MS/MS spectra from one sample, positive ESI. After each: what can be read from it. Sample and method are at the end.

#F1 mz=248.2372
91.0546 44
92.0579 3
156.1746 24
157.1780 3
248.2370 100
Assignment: Ion formula C17H30N+; adduct and structure open. (p = 1.00). RT = 4.2 min.
Peak assignments: 91.0546: C7H7+; 156.1746: C10H22N+ (C7H8 lost); 248.2370: C17H30N+ precursor

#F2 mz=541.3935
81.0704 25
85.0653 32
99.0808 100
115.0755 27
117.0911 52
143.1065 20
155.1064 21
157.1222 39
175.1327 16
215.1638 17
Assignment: Likely formula C27H56O10 ([M+H]+, ion C27H57O10+). (p = 0.95). RT = 4.4 min.
Peak assignments: 81.0704: C6H9+; 85.0653: C5H9O+; 99.0808: C6H11O+; 115.0755: C6H11O2+; 117.0911: C6H13O2+; 143.1065: C8H15O2+; 155.1064: C9H15O2+; 157.1222: C9H17O2+; 175.1327: C9H19O3+; 215.1638: C12H23O3+

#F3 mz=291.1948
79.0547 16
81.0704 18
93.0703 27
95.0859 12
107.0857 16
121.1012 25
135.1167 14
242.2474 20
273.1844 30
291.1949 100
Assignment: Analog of 6-Oxocativic acid (CC1=CC(=O)C2C(C)(C)CCCC2(C)C1CCC(C)CC(=O)O); mass difference -30.0470, -C2H6. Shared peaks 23, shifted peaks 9. So [M+H]+ of C18H26O3. The formula is firmer than the structure. RT = 4.5 min.
Peak assignments: 79.0547: C6H7+; 81.0704: C6H9+; 93.0703: C7H9+; 95.0859: C7H11+; 107.0857: C8H11+; 121.1012: C9H13+; 135.1167: C10H15+; 273.1844: C18H25O2+ (H2O lost); 291.1949: C18H27O3+ precursor

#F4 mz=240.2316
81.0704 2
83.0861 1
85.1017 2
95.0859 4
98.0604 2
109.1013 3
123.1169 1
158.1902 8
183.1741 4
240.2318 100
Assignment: Ion formula C15H30NO+; adduct and structure open. (p = 0.97). RT = 4.5 min.
Peak assignments: 81.0704: C6H9+; 83.0861: C6H11+; 85.1017: C6H13+; 95.0859: C7H11+; 98.0604: C5H8NO+; 109.1013: C8H13+; 123.1169: C9H15+; 158.1902: C10H24N+ (C5H6O lost); 183.1741: C12H23O+ (C3H7N lost); 240.2318: C15H30NO+ precursor

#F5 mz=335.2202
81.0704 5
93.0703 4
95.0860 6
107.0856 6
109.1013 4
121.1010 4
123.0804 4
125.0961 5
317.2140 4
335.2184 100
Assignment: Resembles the [M+H-H2O]+ spectrum of FA 18:3;O2 (m/z 293.2111); the precursor differs by +C2H2O. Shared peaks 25, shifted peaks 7. That gives C20H31O4+. The link is tentative. RT = 4.5 min.
Peak assignments: 81.0704: C6H9+; 93.0703: C7H9+; 95.0860: C7H11+; 107.0856: C8H11+; 109.1013: C8H13+; 121.1010: C9H13+; 123.0804: C8H11O+; 125.0961: C8H13O+; 335.2184: C20H31O4+ precursor

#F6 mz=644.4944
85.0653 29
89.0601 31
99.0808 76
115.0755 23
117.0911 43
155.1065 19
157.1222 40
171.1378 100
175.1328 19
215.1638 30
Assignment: Likely formula C32H66O11 ([M+NH4]+, ion C32H70NO11+). (p = 0.90). RT = 4.6 min.
Peak assignments: 85.0653: C5H9O+; 89.0601: C4H9O2+; 99.0808: C6H11O+; 115.0755: C6H11O2+; 117.0911: C6H13O2+; 155.1065: C9H15O2+; 157.1222: C9H17O2+; 171.1378: C10H19O2+; 175.1328: C9H19O3+; 215.1638: C12H23O3+

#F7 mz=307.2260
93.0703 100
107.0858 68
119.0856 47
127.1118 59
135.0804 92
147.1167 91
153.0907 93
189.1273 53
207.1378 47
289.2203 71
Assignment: Likely formula C19H30O3 ([M+H]+, ion C19H31O3+). (p = 0.80). RT = 4.7 min.
Peak assignments: 93.0703: C7H9+; 107.0858: C8H11+; 119.0856: C9H11+; 127.1118: C8H15O+; 135.0804: C9H11O+; 147.1167: C11H15+; 153.0907: C9H13O2+; 189.1273: C13H17O+; 207.1378: C13H19O2+

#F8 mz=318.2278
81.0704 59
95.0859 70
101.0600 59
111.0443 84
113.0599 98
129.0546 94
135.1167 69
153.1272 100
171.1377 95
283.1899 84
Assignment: Likely formula C16H28O5 ([M+NH4]+, ion C16H32NO5+). (p = 0.97). RT = 4.7 min.
Peak assignments: 81.0704: C6H9+; 95.0859: C7H11+; 101.0600: C5H9O2+; 111.0443: C6H7O2+; 113.0599: C6H9O2+; 129.0546: C6H9O3+; 135.1167: C10H15+; 153.1272: C10H17O+; 171.1377: C10H19O2+; 283.1899: C16H27O4+ (H2O + NH3 lost)

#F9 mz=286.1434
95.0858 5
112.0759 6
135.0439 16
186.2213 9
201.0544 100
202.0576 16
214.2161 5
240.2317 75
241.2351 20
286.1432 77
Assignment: Ion formula C17H20NO3+; adduct and structure open. Class: Benzodioxoles. (p = 1.00). RT = 4.7 min.
Peak assignments: 95.0858: C7H11+; 112.0759: C6H10NO+; 135.0439: C8H7O2+; 201.0544: C12H9O3+ (C5H11N lost); 286.1432: C17H20NO3+ precursor

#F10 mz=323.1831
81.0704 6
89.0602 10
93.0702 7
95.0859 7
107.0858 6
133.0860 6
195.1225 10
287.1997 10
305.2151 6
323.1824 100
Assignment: Likely formula C16H28O5 ([M+Na]+, ion C16H28NaO5+). Another ion of the same compound would help confirm this. (p = 0.91). RT = 4.7 min.
Peak assignments: 81.0704: C6H9+; 89.0602: C4H9O2+; 93.0702: C7H9+; 95.0859: C7H11+; 107.0858: C8H11+; 195.1225: C8H19O5+; 323.1824: C16H28NaO5+ precursor

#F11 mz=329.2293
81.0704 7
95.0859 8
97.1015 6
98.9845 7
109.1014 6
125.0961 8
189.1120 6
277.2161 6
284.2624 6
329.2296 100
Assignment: Likely formula C16H34O5 ([M+Na]+, ion C16H34NaO5+). Another ion of the same compound would help confirm this. (p = 0.92). RT = 4.8 min.
Peak assignments: 81.0704: C6H9+; 95.0859: C7H11+; 97.1015: C7H13+; 109.1014: C8H13+; 125.0961: C8H13O+; 189.1120: C9H17O4+; 329.2296: C16H34NaO5+ precursor

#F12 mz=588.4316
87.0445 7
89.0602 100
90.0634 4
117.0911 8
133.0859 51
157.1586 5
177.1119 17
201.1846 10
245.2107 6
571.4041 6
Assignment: Likely formula C28H58O11 ([M+NH4]+, ion C28H62NO11+). (p = 0.94). RT = 4.8 min.
Peak assignments: 87.0445: C4H7O2+; 89.0602: C4H9O2+; 117.0911: C6H13O2+; 157.1586: C10H21O+; 177.1119: C8H17O4+; 201.1846: C12H25O2+; 245.2107: C14H29O3+; 571.4041: C28H59O11+ (NH3 lost)
Structure candidates for C28H58O11 [M+NH4]+, most likely first: CCCCCCCCOCCOCCOCCOCCOCCOCCOCCOCCOCCOCCO, p=35%; CCCCC(CC)COCCOCCOCCOCCOCCOCCOCCOCCOCCOCCO, p=7%; not listed, p=58%

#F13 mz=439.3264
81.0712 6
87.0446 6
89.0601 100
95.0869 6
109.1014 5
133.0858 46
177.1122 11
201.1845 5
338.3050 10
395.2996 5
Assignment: Ion formula C22H47O8+; adduct and structure open. Another ion of the same compound would help confirm this. (p = 0.91). RT = 4.9 min.
Peak assignments: 87.0446: C4H7O2+; 89.0601: C4H9O2+; 109.1014: C8H13+; 177.1122: C8H17O4+; 201.1845: C12H25O2+; 395.2996: C20H43O7+ (C2H4O lost)

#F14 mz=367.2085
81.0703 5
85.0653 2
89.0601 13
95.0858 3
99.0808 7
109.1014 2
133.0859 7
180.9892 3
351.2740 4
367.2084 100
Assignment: Likely formula C18H32O6 ([M+Na]+, ion C18H32NaO6+). Another ion of the same compound would help confirm this. (p = 0.92). RT = 4.9 min.
Peak assignments: 81.0703: C6H9+; 85.0653: C5H9O+; 89.0601: C4H9O2+; 95.0858: C7H11+; 99.0808: C6H11O+; 109.1014: C8H13+; 367.2084: C18H32NaO6+ precursor

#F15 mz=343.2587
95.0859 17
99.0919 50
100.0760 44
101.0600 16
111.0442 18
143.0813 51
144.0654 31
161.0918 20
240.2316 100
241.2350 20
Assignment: Likely formula C18H34N2O4 ([M+H]+, ion C18H35N2O4+). (p = 0.71). RT = 4.9 min.
Peak assignments: 95.0859: C7H11+; 99.0919: C5H11N2+; 100.0760: C5H10NO+; 101.0600: C5H9O2+; 111.0442: C6H7O2+; 143.0813: C6H11N2O2+; 144.0654: C6H10NO3+; 161.0918: C6H13N2O3+; 240.2316: C15H30NO+

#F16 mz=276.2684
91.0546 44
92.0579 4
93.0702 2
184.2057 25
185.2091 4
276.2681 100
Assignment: Ion formula C19H34N+; adduct and structure open. (p = 1.00). RT = 4.9 min.
Peak assignments: 91.0546: C7H7+; 93.0702: C7H9+; 184.2057: C12H26N+ (C7H8 lost); 276.2681: C19H34N+ precursor

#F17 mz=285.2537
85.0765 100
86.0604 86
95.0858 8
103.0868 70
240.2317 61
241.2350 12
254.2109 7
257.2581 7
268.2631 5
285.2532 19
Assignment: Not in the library, but it fragments like GABA-C12:0 (CCCCCCCCCCCC(=O)NCCCC(=O)O) offset by -0.9840 = +HN -O. (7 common, 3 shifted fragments) Formula C16H32N2O2, [M+H]+. The link is tentative. RT = 4.9 min.
Peak assignments: 85.0765: C4H9N2+; 86.0604: C4H8NO+; 95.0858: C7H11+; 103.0868: C4H11N2O+; 285.2532: C16H33N2O2+ precursor

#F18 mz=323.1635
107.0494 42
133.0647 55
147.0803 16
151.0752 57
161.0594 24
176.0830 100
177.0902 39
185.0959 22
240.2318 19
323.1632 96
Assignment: Precursor ion composition C21H23O3+; no structure assigned. RT = 5.0 min.
Peak assignments: 107.0494: C7H7O+; 133.0647: C9H9O+; 147.0803: C10H11O+; 151.0752: C9H11O2+; 161.0594: C10H9O2+; 176.0830: C11H12O2+•; 185.0959: C13H13O+; 323.1632: C21H23O3+ precursor

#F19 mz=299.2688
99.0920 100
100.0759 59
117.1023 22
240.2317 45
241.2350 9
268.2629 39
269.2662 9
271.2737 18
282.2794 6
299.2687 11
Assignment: Ion formula C17H35N2O2+; adduct and structure open. (p = 1.00). RT = 5.0 min.
Peak assignments: 99.0920: C5H11N2+; 100.0759: C5H10NO+; 117.1023: C5H13N2O+; 240.2317: C15H30NO+ (C2H5NO lost); 271.2737: C16H35N2O+ (CO lost); 299.2687: C17H35N2O2+ precursor

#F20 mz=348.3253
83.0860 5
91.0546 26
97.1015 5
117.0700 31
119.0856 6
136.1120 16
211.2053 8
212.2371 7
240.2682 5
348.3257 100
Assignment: Ion formula C23H42NO+; adduct and structure open. (p = 0.99). RT = 5.1 min.
Peak assignments: 83.0860: C6H11+; 91.0546: C7H7+; 97.1015: C7H13+; 117.0700: C9H9+; 119.0856: C9H11+; 136.1120: C9H14N+; 211.2053: C14H27O+; 212.2371: C14H30N+; 240.2682: C16H34N+; 348.3257: C23H42NO+ precursor
Structure candidates for C23H42NO [M]+, most likely first: CCCCCCCCCCCC(O)CC[N+](C)(C)Cc1ccccc1 (in silico), p=7%; CCCCCCCCCCCCC(O)C[N+](C)(C)Cc1ccccc1 (in silico), p=3%; not listed, p=90%

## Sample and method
Source given for the study: environmental samples
MS platform: Q Exactive
Preparation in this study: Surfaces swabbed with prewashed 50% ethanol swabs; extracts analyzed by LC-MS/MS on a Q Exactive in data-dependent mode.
Extract: 50% ethanol swab
Setting: roommates apartment
Material: surface swab
Data set: MS Human Habitat Group 4
Accession: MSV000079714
